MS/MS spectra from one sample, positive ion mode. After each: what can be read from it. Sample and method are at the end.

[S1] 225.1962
**S (>20%)** 72.0810 [C4H10N+]; 208.1694 [C13H22NO+ loss of NH3]; 225.1953 [precursor]; 207.1854 [C13H23N2+ loss of H2O]; 207.1493
**M (5-20%)** 166.1225 [C10H16NO+ loss of C3H9N]; 156.1384 [C9H18NO+ loss of C4H7N]; 70.0653 [C4H8N+]; 154.1226 [C9H16NO+ loss of C4H9N]
**W (<5%)** 84.0808 [C5H10N+]; 139.1118 [C9H15O+ loss of C4H10N2]; 95.0604 [C5H7N2+]
ID: The ion is C13H25N2O+. Estimated probability 0.99. Elutes at 2.9 min.

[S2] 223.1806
**S (>20%)** 206.1538 [C13H20NO+ loss of NH3]; 164.1069 [C10H14NO+ loss of C3H9N]; 223.1803 [precursor]; 72.0810 [C4H10N+]
**M (5-20%)** 70.0654 [C4H8N+]; 122.0599 [C7H8NO+]; 205.1699 [C13H21N2+ loss of H2O]; 154.1224 [C9H16NO+ loss of C4H7N]
**W (<5%)** 152.1071 [C9H14NO+ loss of C4H9N]
ID: Likely formula C13H22N2O ([M+H]+, ion C13H23N2O+). Estimated probability 0.97. Elutes at 2.9 min.

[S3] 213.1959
**S (>20%)** 98.0964 [C6H12N+]; 213.1959 [precursor]; 170.1538 [C10H20NO+ loss of C2H5N]; 72.0810 [C4H10N+]; 86.0965 [C5H12N+]; 115.0866 [C5H11N2O+ loss of C7H14]
**M (5-20%)** 140.1432 [C9H18N+ loss of C3H7NO]; 99.0804 [C6H11O+]; 71.0858 [C5H11+]; 185.1646 [C10H21N2O+ loss of C2H4]; 168.1381 [C10H18NO+ loss of C2H7N]; 196.1694 [C12H22NO+ loss of NH3]; 70.0654 [C4H8N+]; 109.0284; 115.1229 [C6H15N2+ loss of C6H10O]
**W (<5%)** 119.0489; 84.0810 [C5H10N+]
ID: Likely formula C12H24N2O ([M+H]+, ion C12H25N2O+). Estimated probability 0.83. Elutes at 3.1 min.

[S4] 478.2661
**S (>20%)** 166.0861 [C9H12NO2+]; 157.1335 [C8H17N2O+]; 86.0965 [C5H12N+]; 242.1495 [C11H20N3O3+]; 72.0810 [C4H10N+]; 185.1282 [C9H17N2O2+]; 120.0807 [C8H10N+]
**M (5-20%)** 70.0654 [C4H8N+]; 129.1019 [C6H13N2O+]; 101.0709 [C4H9N2O+]; 157.0970 [C7H13N2O2+]; 285.1927 [C13H25N4O3+]; 294.1443 [C14H20N3O4+]; 313.1856; 211.1442 [C11H19N2O2+]; 129.0653 [C5H9N2O2+]; 223.1065 [C9H13N5O2+•]; 183.1486 [C10H19N2O+]; 460.2608; 74.0603 [C3H8NO+]; 84.0808 [C5H10N+]; 239.1179 [C15H15N2O+]; 390.1552; 158.0868; 286.6839
**W (<5%)** 106.0670; 123.0925 [C7H11N2+]
ID: Likely formula C23H35N5O6 ([M+H]+, ion C23H36N5O6+). Estimated probability 0.97. Elutes at 3.0 min.
Ranked candidates for C23H35N5O6 [M+H]+: 17% CC(C)CC(NC(=O)C(C)N)C(=O)NCC(=O)NC(C)C(=O)NC(Cc1ccccc1)C(=O)O (in silico) | 83% not listed

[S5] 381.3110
**S (>20%)** 310.2373 [C18H32NO3+ loss of C4H9N]; 381.3110 [precursor]; 72.0810 [C4H10N+]
**M (5-20%)** 121.0647 [C8H9O+]; 210.1484 [C12H20NO2+]; 138.1277 [C9H16N+]; 124.1120 [C8H14N+]; 192.1383 [C12H18NO+]; 292.2269 [C18H30NO2+ loss of C4H11NO]; 84.0809 [C5H10N+]; 70.0653 [C4H8N+]
**W (<5%)** 86.0965 [C5H12N+]
ID: The ion is C22H41N2O3+. Estimated probability 0.99. Elutes at 3.0 min.

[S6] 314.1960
**S (>20%)** 314.1958 [precursor]; 254.1751 [C14H24NO3+ loss of C2H4O2]
**M (5-20%)** 70.0654 [C4H8N+]; 84.0808 [C5H10N+]; 296.1849 [C16H26NO4+ loss of H2O]
**W (<5%)** 146.0607 [C9H8NO+]; 128.1068 [C7H14NO+]; 86.0964 [C5H12N+]; 72.0809 [C4H10N+]; 100.0755 [C5H10NO+]; 129.1020; 93.0699 [C7H9+]; 227.1282 [C12H19O4+ loss of C4H9NO]; 132.0441 [C8H6NO+]; 142.0862 [C7H12NO2+]; 218.0930; 129.1106; 296.2171; 139.1120 [C9H15O+]; 85.0838; 250.1421; 111.0433 [C6H7O2+]; 163.1115 [C11H15O+]
ID: The ion is C16H28NO5+. Estimated probability 0.99. Elutes at 3.2 min.

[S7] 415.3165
**S (>20%)** 72.0810 [C4H10N+]; 326.2324 [C18H32NO4+ loss of C4H11NO]; 415.3191 [precursor]
**M (5-20%)** 86.0965 [C5H12N+]; 397.3068 [C22H41N2O4+ loss of H2O]; 70.0654 [C4H8N+]; 398.2876; 84.0807 [C5H10N+]; 344.2425 [C18H34NO5+ loss of C4H9N]; 184.1696 [C11H22NO+]; 256.1907 [C14H26NO3+]; 308.2218; 170.1540 [C10H20NO+]
**W (<5%)** 290.2110
ID: Likely formula C22H42N2O5 ([M+H]+, ion C22H43N2O5+). Estimated probability 0.87. Elutes at 3.2 min.

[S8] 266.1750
**S (>20%)** 266.1747 [precursor]; 248.1642 [C15H22NO2+ loss of H2O]
**M (5-20%)** 121.0647 [C8H9O+]; 122.0681; 145.0760; 146.0796
**W (<5%)** 248.1276; 220.1694 [C14H22NO+ loss of CH2O2]; 137.0833; 136.0756 [C8H10NO+]
ID: Likely formula C15H23NO3 ([M+H]+, ion C15H24NO3+). Estimated probability 0.93. Elutes at 3.1 min.
Ranked candidates for C15H23NO3 [M+H]+: 33% Etilefrine pivalate, CCNCC(O)c1cccc(OC(=O)C(C)(C)C)c1 | 67% not listed

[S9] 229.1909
**S (>20%)** 212.1643 [C12H22NO2+ loss of NH3]; 72.0810 [C4H10N+]; 229.1908 [precursor]; 70.0654 [C4H8N+]; 95.0855 [C7H11+]; 98.0600 [C5H8NO+]
**M (5-20%)** 194.1536 [C12H20NO+ loss of H2O + NH3]; 113.0960 [C7H13O+]; 86.0964 [C5H12N+]; 84.0809 [C5H10N+]; 130.0861 [C6H12NO2+ loss of C6H13N]; 115.0865 [C5H11N2O+]; 128.0704 [C6H10NO2+]; 140.1066 [C8H14NO+ loss of C4H11NO]; 123.0806 [C8H11O+]; 166.1586 [C11H20N+ loss of CH5NO2]
**W (<5%)** 55.0546 [C4H7+]; 69.0701 [C5H9+]; 73.0649 [C4H9O+]; 154.1587 [C10H20N+ loss of C2H5NO2]
ID: Likely formula C12H24N2O2 ([M+H]+, ion C12H25N2O2+). Estimated probability 0.89. Elutes at 3.0 min.

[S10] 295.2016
**S (>20%)** 278.1749 [C16H24NO3+ loss of NH3]; 295.2012 [precursor]; 72.0810 [C4H10N+]; 277.1907 [C16H25N2O2+ loss of H2O]; 70.0654 [C4H8N+]
**M (5-20%)** 236.1274 [C13H18NO3+ loss of C3H9N]; 84.0809 [C5H10N+]; 206.1184 [C12H16NO2+ loss of C4H11NO]; 208.1328 [C12H18NO2+ loss of C4H9NO]; 249.1956 [C15H25N2O+ loss of CH2O2]
**W (<5%)** 188.1063; 122.0602 [C7H8NO+]; 233.2005 [C15H25N2+ loss of CH2O3]; 190.1219 [C12H16NO+]
ID: Likely formula C16H26N2O3 ([M+H]+, ion C16H27N2O3+). Estimated probability 0.80. Elutes at 3.2 min.

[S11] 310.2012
**S (>20%)** 121.0647 [C8H9O+]; 310.2008 [precursor]
**M (5-20%)** 190.1436 [C9H20NO3+]; 250.1800 [C15H24NO2+ loss of C2H4O2]; 172.1331 [C9H18NO2+]; 292.1903 [C17H26NO3+ loss of H2O]; 130.1226 [C7H16NO+]
ID: Likely formula C17H27NO4 ([M+H]+, ion C17H28NO4+). Estimated probability 0.99. Elutes at 3.2 min.

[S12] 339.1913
**S (>20%)** 275.1752 [C16H23N2O2+ loss of CH2O2 + H2O]; 293.1857 [C16H25N2O3+ loss of CH2O2]; 339.1909 [precursor]; 70.0654 [C4H8N+]
**M (5-20%)** 224.1279 [C12H18NO3+]; 116.0705 [C5H10NO2+]; 206.1178 [C12H16NO2+]; 276.1574; 258.1488 [C16H20NO2+ loss of CH7NO3]; 246.1482 [C15H20NO2+ loss of C2H7NO3]; 248.1653 [C15H22NO2+ loss of C2H5NO3]
**W (<5%)** 147.0911 [C9H11N2+]; 84.0810 [C5H10N+]
ID: Likely formula C17H26N2O5 ([M+H]+, ion C17H27N2O5+). Estimated probability 0.82. Elutes at 3.1 min.

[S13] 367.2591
**S (>20%)** 367.2592 [precursor]; 322.2375 [C19H32NO3+ loss of CH3NO]; 84.0809 [C5H10N+]
**M (5-20%)** 240.1957 [C14H26NO2+]; 70.0654 [C4H8N+]; 238.1800 [C14H24NO2+]; 128.0705 [C6H10NO2+]
**W (<5%)** 222.1849 [C14H24NO+]; 82.0652 [C5H8N+]; 86.0966 [C5H12N+]; 130.0862 [C6H12NO2+]; 72.0810 [C4H10N+]; 252.1961 [C15H26NO2+]; 220.1700 [C14H22NO+]; 350.2332 [C20H32NO4+ loss of NH3]; 81.0699 [C6H9+]; 95.0854 [C7H11+]; 94.0649 [C6H8N+]; 96.0808 [C6H10N+]
ID: The ion is C20H35N2O4+. Estimated probability 0.91. Elutes at 3.2 min.

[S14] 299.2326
**S (>20%)** 282.2062 [C16H28NO3+ loss of NH3]; 299.2323 [precursor]; 84.0808 [C5H10N+]; 235.1804 [C14H23N2O+ loss of C2H8O2]; 217.1698 [C14H21N2+ loss of C2H10O3]; 98.0600 [C5H8NO+]
**M (5-20%)** 281.1861; 70.0654 [C4H8N+]; 72.0810 [C4H10N+]; 82.0652 [C5H8N+]; 267.1195; 86.0963 [C5H12N+]; 264.1953 [C16H26NO2+ loss of H2O + NH3]; 172.1321 [C9H18NO2+]; 130.0859 [C6H12NO2+]
**W (<5%)** 116.0701 [C5H10NO2+]
ID: Best ion formula, uncertain: C16H31N2O3+. Estimated probability 0.85. Elutes at 3.2 min.

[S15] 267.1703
**S (>20%)** 203.1542 [C13H19N2+ loss of CH2O2 + H2O]; 221.1647 [C13H21N2O+ loss of CH2O2]; 267.1702 [precursor]; 70.0654 [C4H8N+]
**M (5-20%)** 152.1068 [C9H14NO+]; 152.0704 [C8H10NO2+]; 116.0706 [C5H10NO2+]; 204.1383 [C13H18NO+ loss of CH5NO2]; 147.0916 [C9H11N2+]; 176.1432 [C12H18N+ loss of C2H5NO3]
ID: The ion is C14H23N2O3+. Class: Carboxylic acids and derivatives. Estimated probability 0.97. Elutes at 3.1 min.

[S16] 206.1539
**S (>20%)** 206.1539 [precursor]; 188.1432 [C13H18N+ loss of H2O]
**M (5-20%)** 136.0757 [C8H10NO+ loss of C5H10]; 105.0699 [C8H9+]
**W (<5%)** 188.1072; 164.1071 [C10H14NO+ loss of C3H6]; 122.0964 [C8H12N+ loss of C5H8O]; 84.0808 [C5H10N+]; 118.0651 [C8H8N+ loss of C5H12O]; 122.0598 [C7H8NO+ loss of C6H12]; 91.0540 [C7H7+]; 150.0916 [C9H12NO+ loss of C4H8]; 119.0493 [C8H7O+ loss of C5H13N]; 85.0286; 121.0646 [C8H9O+ loss of C5H11N]
ID: Likely formula C13H19NO ([M+H]+, ion C13H20NO+). Estimated probability 0.95. Elutes at 3.1 min.
Ranked candidates for C13H19NO [M+H]+: 22% CC(=O)CC(C)NCCc1ccccc1 | 5% CCC=CCCCNc1ccc(O)cc1 | 73% not listed

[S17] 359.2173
**S (>20%)** 84.0808 [C5H10N+]
**M (5-20%)** 278.1757 [C16H24NO3+ loss of CH7NO3]; 359.2192 [precursor]; 70.0654 [C4H8N+]; 130.0862 [C6H12NO2+]; 341.2083; 72.0810 [C4H10N+]; 167.1068 [C10H15O2+]; 149.0959 [C10H13O+]; 86.0965 [C5H12N+]; 296.1862 [C16H26NO4+ loss of CH5NO2]; 260.1645 [C16H22NO2+ loss of CH9NO4]; 129.1021 [C6H13N2O+]; 147.1124 [C6H15N2O2+]
**W (<5%)** 128.0704 [C6H10NO2+]; 127.0865 [C6H11N2O+]; 121.1009; 173.0922 [C7H13N2O3+]
ID: Likely formula C17H30N2O6 ([M+H]+, ion C17H31N2O6+). Estimated probability 0.91. Elutes at 3.0 min.

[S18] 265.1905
**S (>20%)** 121.0647 [C8H9O+]; 145.0759 [C9H9N2+]; 265.1907 [precursor]
**M (5-20%)** 93.0698 [C7H9+]; 247.1803 [C15H23N2O+ loss of H2O]
**W (<5%)** 118.0650 [C8H8N+]
ID: The ion is C15H25N2O2+. Estimated probability 0.99. Elutes at 3.1 min.

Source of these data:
Source given for the study: environmental samples
MS platform: Q Exactive
This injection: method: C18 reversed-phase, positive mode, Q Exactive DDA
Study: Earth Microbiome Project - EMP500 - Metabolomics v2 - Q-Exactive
